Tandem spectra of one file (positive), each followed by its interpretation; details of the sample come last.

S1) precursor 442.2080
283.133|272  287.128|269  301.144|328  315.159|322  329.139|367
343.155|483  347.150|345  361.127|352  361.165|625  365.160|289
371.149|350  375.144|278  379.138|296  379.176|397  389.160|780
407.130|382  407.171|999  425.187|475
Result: Ion C21H32NO9+, likely [M+NH4]+ of C21H28O9; structure open. Confidence 0.99. RT = 5.6 min.
Peaks:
283.133: C18H19O3+
301.144: C18H21O4+
315.159: C19H23O4+
329.139: C19H21O5+
343.155: C20H23O5+
347.150: C19H23O6+
361.165: C20H25O6+
365.160: C19H25O7+
371.149: C21H23O6+
375.144: C20H23O7+
379.176: C20H27O7+
389.160: C21H25O7+
407.171: C21H27O8+

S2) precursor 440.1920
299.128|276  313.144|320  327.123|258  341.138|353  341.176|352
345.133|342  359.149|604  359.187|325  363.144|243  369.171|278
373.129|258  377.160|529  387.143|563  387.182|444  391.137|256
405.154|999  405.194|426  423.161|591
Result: Ion C21H30NO9+, likely [M+NH4]+ of C21H26O9; structure open. Confidence 0.98. RT = 5.6 min.
Peaks:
299.128: C18H19O4+
313.144: C19H21O4+
327.123: C19H19O5+
341.138: C20H21O5+
345.133: C19H21O6+
359.149: C20H23O6+
363.144: C19H23O7+
373.129: C20H21O7+
377.160: C20H25O7+
387.143: C21H23O7+
405.154: C21H25O8+

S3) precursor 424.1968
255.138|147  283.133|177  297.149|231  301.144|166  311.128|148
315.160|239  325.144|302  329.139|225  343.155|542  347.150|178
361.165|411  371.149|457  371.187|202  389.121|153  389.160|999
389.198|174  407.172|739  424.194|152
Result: Ion C21H30NO8+, likely [M+NH4]+ of C21H26O8; structure open. Confidence 0.95. RT = 5.6 min.
Peaks:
255.138: C17H19O2+
283.133: C18H19O3+
297.149: C19H21O3+
301.144: C18H21O4+
311.128: C19H19O4+
315.160: C19H23O4+
325.144: C20H21O4+
329.139: C19H21O5+
343.155: C20H23O5+
347.150: C19H23O6+
361.165: C20H25O6+
371.149: C21H23O6+
389.160: C21H25O7+
424.194: C21H30NO8+ (precursor)

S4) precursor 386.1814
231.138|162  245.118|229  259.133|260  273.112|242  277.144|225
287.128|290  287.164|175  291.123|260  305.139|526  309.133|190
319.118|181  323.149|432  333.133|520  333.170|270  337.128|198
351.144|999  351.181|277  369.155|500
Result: Ion C18H28NO8+, likely [M+NH4]+ of C18H24O8; structure open. Confidence 0.98. RT = 5.6 min.
Peaks:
231.138: C15H19O2+
245.118: C15H17O3+
259.133: C16H19O3+
273.112: C16H17O4+
277.144: C16H21O4+
287.128: C17H19O4+
291.123: C16H19O5+
305.139: C17H21O5+
309.133: C16H21O6+
319.118: C17H19O6+
323.149: C17H23O6+
333.133: C18H21O6+
337.128: C17H21O7+
351.144: C18H23O7+
369.155: C18H25O8+

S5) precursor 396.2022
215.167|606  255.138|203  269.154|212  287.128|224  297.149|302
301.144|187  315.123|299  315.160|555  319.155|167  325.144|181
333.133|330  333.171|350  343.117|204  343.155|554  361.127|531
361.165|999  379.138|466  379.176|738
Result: Composition C20H30NO7+; not identified further. Confidence 1.00. RT = 5.6 min.
Peaks:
215.167: C15H21N+•
255.138: C17H19O2+
269.154: C18H21O2+
287.128: C17H19O4+
297.149: C19H21O3+
301.144: C18H21O4+
315.123: C18H19O5+
315.160: C19H23O4+
319.155: C18H23O5+
325.144: C20H21O4+
333.133: C18H21O6+
333.171: C19H25O5+
343.155: C20H23O5+
361.165: C20H25O6+
379.176: C20H27O7+

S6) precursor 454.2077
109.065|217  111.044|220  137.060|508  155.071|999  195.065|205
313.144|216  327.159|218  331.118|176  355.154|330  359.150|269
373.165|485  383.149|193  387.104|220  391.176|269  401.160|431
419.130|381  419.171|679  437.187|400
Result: Ion C22H32NO9+, likely [M+NH4]+ of C22H28O9; structure open. Confidence 0.99. RT = 5.6 min.
Peaks:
109.065: C7H9O+
111.044: C6H7O2+
137.060: C8H9O2+
155.071: C8H11O3+
195.065: C10H11O4+
313.144: C19H21O4+
327.159: C20H23O4+
355.154: C21H23O5+
359.150: C20H23O6+
373.165: C21H25O6+
383.149: C22H23O6+
391.176: C21H27O7+
401.160: C22H25O7+
419.171: C22H27O8+

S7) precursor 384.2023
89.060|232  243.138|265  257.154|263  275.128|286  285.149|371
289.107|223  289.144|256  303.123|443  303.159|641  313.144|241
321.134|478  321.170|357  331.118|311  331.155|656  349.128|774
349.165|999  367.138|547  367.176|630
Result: Ion C19H30NO7+, likely [M+NH4]+ of C19H26O7; structure open. Confidence 0.99. RT = 5.6 min.
Peaks:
89.060: C4H9O2+
243.138: C16H19O2+
257.154: C17H21O2+
275.128: C16H19O4+
285.149: C18H21O3+
289.107: C16H17O5+
289.144: C17H21O4+
303.123: C17H19O5+
303.159: C18H23O4+
313.144: C19H21O4+
321.134: C17H21O6+
321.170: C18H25O5+
331.155: C19H23O5+
349.165: C19H25O6+
367.176: C19H27O7+

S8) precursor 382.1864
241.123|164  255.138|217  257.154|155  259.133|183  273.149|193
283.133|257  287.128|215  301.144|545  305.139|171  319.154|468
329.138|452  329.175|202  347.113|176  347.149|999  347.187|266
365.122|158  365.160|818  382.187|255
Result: Ion C19H28NO7+, likely [M+NH4]+ of C19H24O7; structure open. Confidence 0.98. RT = 5.6 min.
Peaks:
241.123: C16H17O2+
255.138: C17H19O2+
257.154: C17H21O2+
259.133: C16H19O3+
273.149: C17H21O3+
283.133: C18H19O3+
287.128: C17H19O4+
301.144: C18H21O4+
305.139: C17H21O5+
319.154: C18H23O5+
329.138: C19H21O5+
347.149: C19H23O6+
365.160: C19H25O7+
382.187: C19H28NO7+ (precursor)

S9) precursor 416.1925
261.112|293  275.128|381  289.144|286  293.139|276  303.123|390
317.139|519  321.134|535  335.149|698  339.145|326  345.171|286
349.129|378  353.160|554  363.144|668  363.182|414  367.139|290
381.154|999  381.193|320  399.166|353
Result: Ion C19H30NO9+, likely [M+NH4]+ of C19H26O9; structure open. Confidence 0.98. RT = 5.6 min.
Peaks:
275.128: C16H19O4+
289.144: C17H21O4+
293.139: C16H21O5+
303.123: C17H19O5+
317.139: C18H21O5+
321.134: C17H21O6+
335.149: C18H23O6+
339.145: C17H23O7+
349.129: C18H21O7+
353.160: C18H25O7+
363.144: C19H23O7+
367.139: C18H23O8+
381.154: C19H25O8+
399.166: C19H27O9+

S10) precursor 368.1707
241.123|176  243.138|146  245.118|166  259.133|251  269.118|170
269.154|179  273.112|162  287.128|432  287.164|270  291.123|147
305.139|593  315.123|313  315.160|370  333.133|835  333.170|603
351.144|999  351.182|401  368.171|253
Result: Ion C18H26NO7+, likely [M+NH4]+ of C18H22O7; structure open. Confidence 0.98. RT = 5.6 min.
Peaks:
241.123: C16H17O2+
243.138: C16H19O2+
245.118: C15H17O3+
259.133: C16H19O3+
269.118: C17H17O3+
273.112: C16H17O4+
287.128: C17H19O4+
291.123: C16H19O5+
305.139: C17H21O5+
315.123: C18H19O5+
333.133: C18H21O6+
351.144: C18H23O7+
368.171: C18H26NO7+ (precursor)

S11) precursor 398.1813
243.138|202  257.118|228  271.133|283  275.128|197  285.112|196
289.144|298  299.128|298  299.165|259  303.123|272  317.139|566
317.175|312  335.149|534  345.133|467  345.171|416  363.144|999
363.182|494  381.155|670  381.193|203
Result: Ion C19H28NO8+, likely [M+NH4]+ of C19H24O8; structure open. Confidence 0.98. RT = 5.6 min.
Peaks:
243.138: C16H19O2+
257.118: C16H17O3+
271.133: C17H19O3+
275.128: C16H19O4+
285.112: C17H17O4+
289.144: C17H21O4+
299.128: C18H19O4+
303.123: C17H19O5+
317.139: C18H21O5+
335.149: C18H23O6+
345.133: C19H21O6+
363.144: C19H23O7+
381.155: C19H25O8+

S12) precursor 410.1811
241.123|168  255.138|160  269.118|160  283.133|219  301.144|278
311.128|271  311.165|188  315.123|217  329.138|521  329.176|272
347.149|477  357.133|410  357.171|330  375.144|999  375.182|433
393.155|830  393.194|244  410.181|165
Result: Ion C20H28NO8+, likely [M+NH4]+ of C20H24O8; structure open. Confidence 0.96. RT = 5.6 min.
Peaks:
241.123: C16H17O2+
255.138: C17H19O2+
269.118: C17H17O3+
283.133: C18H19O3+
301.144: C18H21O4+
311.128: C19H19O4+
315.123: C18H19O5+
329.138: C19H21O5+
347.149: C19H23O6+
357.133: C20H21O6+
375.144: C20H23O7+
393.155: C20H25O8+
410.181: C20H28NO8+ (precursor)

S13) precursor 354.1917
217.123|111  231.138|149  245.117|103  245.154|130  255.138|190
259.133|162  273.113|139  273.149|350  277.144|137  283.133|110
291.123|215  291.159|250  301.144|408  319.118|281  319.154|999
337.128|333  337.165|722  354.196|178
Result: Ion C18H28NO6+, likely [M+NH4]+ of C18H24O6; structure open. Confidence 0.97. RT = 5.7 min.
Peaks:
217.123: C14H17O2+
231.138: C15H19O2+
245.117: C15H17O3+
245.154: C16H21O2+
255.138: C17H19O2+
259.133: C16H19O3+
273.113: C16H17O4+
273.149: C17H21O3+
277.144: C16H21O4+
283.133: C18H19O3+
291.123: C16H19O5+
291.159: C17H23O4+
301.144: C18H21O4+
319.154: C18H23O5+
337.165: C18H25O6+
354.196: C18H28NO6+ (precursor)

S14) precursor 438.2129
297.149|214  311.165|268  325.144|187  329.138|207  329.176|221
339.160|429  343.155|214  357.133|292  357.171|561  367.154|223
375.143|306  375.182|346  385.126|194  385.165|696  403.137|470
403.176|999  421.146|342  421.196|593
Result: Ion C22H32NO8+, likely [M+NH4]+ of C22H28O8; structure open. Confidence 0.95. RT = 5.7 min.
Peaks:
297.149: C19H21O3+
311.165: C20H23O3+
325.144: C20H21O4+
329.138: C19H21O5+
329.176: C20H25O4+
339.160: C21H23O4+
343.155: C20H23O5+
357.133: C20H21O6+
357.171: C21H25O5+
367.154: C22H23O5+
385.165: C22H25O6+
403.176: C22H27O7+

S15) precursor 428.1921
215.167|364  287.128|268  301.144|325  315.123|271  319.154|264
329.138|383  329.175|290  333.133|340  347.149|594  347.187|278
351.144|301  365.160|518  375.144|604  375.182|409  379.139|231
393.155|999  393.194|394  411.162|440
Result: Composition C20H30NO9+; not identified further. Confidence 1.00. RT = 5.7 min.
Peaks:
215.167: C15H21N+•
287.128: C17H19O4+
301.144: C18H21O4+
315.123: C18H19O5+
319.154: C18H23O5+
329.138: C19H21O5+
333.133: C18H21O6+
347.149: C19H23O6+
351.144: C18H23O7+
365.160: C19H25O7+
375.144: C20H23O7+
379.139: C19H23O8+
393.155: C20H25O8+

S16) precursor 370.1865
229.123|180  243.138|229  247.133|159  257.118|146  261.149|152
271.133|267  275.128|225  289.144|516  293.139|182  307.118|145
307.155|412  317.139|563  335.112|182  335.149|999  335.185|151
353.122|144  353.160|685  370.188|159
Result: Ion C18H28NO7+, likely [M+NH4]+ of C18H24O7; structure open. Confidence 0.98. RT = 5.7 min.
Peaks:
229.123: C15H17O2+
243.138: C16H19O2+
247.133: C15H19O3+
257.118: C16H17O3+
261.149: C16H21O3+
271.133: C17H19O3+
275.128: C16H19O4+
289.144: C17H21O4+
293.139: C16H21O5+
307.118: C16H19O6+
307.155: C17H23O5+
317.139: C18H21O5+
335.149: C18H23O6+
353.160: C18H25O7+
370.188: C18H28NO7+ (precursor)

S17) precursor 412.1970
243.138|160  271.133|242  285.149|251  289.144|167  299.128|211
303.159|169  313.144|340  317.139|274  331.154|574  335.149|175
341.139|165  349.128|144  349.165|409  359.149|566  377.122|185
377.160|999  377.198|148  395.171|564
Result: Ion C20H30NO8+, likely [M+NH4]+ of C20H26O8; structure open. Confidence 0.99. RT = 5.7 min.
Peaks:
243.138: C16H19O2+
271.133: C17H19O3+
285.149: C18H21O3+
289.144: C17H21O4+
299.128: C18H19O4+
303.159: C18H23O4+
313.144: C19H21O4+
317.139: C18H21O5+
331.154: C19H23O5+
335.149: C18H23O6+
341.139: C20H21O5+
349.128: C18H21O7+
349.165: C19H25O6+
359.149: C20H23O6+
377.160: C20H25O7+
395.171: C20H27O8+

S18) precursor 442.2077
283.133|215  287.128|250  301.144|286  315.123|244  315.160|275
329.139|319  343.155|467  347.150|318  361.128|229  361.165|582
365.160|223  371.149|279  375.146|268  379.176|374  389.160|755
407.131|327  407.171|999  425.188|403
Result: Ion C21H32NO9+, likely [M+NH4]+ of C21H28O9; structure open. Confidence 0.99. RT = 5.7 min.
Peaks:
283.133: C18H19O3+
301.144: C18H21O4+
315.123: C18H19O5+
315.160: C19H23O4+
329.139: C19H21O5+
343.155: C20H23O5+
347.150: C19H23O6+
361.165: C20H25O6+
365.160: C19H25O7+
371.149: C21H23O6+
379.176: C20H27O7+
389.160: C21H25O7+
407.171: C21H27O8+

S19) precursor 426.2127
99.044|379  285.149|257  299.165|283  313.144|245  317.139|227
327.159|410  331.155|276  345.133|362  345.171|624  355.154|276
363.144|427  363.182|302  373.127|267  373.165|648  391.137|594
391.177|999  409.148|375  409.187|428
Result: Ion C21H32NO8+, likely [M+NH4]+ of C21H28O8; structure open. Confidence 0.99. RT = 5.7 min.
Peaks:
99.044: C5H7O2+
285.149: C18H21O3+
299.165: C19H23O3+
313.144: C19H21O4+
317.139: C18H21O5+
327.159: C20H23O4+
331.155: C19H23O5+
345.133: C19H21O6+
345.171: C20H25O5+
355.154: C21H23O5+
363.144: C19H23O7+
373.165: C21H25O6+
391.177: C21H27O7+
409.187: C21H29O8+

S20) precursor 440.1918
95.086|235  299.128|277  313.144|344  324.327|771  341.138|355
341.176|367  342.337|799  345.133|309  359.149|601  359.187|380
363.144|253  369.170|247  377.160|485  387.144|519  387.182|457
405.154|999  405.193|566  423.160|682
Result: Ion C21H30NO9+, likely [M+NH4]+ of C21H26O9; structure open. Confidence 0.97. RT = 5.7 min.
Peaks:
95.086: C7H11+
299.128: C18H19O4+
313.144: C19H21O4+
341.138: C20H21O5+
345.133: C19H21O6+
359.149: C20H23O6+
363.144: C19H23O7+
377.160: C20H25O7+
387.144: C21H23O7+
405.154: C21H25O8+

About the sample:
Source given for the study: Ocean Environmental Samples
Mass spectrometer: Q Exactive
Method: Q Exactive
Title: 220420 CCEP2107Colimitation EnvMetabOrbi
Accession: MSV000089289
